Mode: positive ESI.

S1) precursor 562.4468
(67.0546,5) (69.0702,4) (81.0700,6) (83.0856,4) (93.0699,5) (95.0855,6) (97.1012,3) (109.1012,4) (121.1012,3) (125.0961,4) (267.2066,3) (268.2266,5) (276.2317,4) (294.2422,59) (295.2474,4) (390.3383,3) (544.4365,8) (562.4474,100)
Ion formula C34H60NO5+; adduct and structure open. Retention 4.1 min.
Peak formulas, by exact mass: m/z 67.0546 C5H7+ | m/z 69.0702 C5H9+ | m/z 81.0700 C6H9+ | m/z 83.0856 C6H11+ | m/z 93.0699 C7H9+ | m/z 95.0855 C7H11+ | m/z 97.1012 C7H13+ | m/z 109.1012 C8H13+ | m/z 125.0961 C8H13O+ | m/z 268.2266 C16H30NO2+ | m/z 276.2317 C18H30NO+ | m/z 294.2422 C18H32NO2+ | m/z 390.3383 C25H44NO2+ | m/z 544.4365 C34H58NO4+ (H2O lost) | m/z 562.4474 C34H60NO5+ precursor

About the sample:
Source given for the study: environmental samples
Acquired on: Q Exactive
Preparation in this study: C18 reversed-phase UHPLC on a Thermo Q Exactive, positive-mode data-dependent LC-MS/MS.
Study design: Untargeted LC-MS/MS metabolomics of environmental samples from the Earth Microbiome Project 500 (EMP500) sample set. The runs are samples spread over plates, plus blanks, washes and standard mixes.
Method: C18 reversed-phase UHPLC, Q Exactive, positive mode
Study: EMP 500 Metabolomics
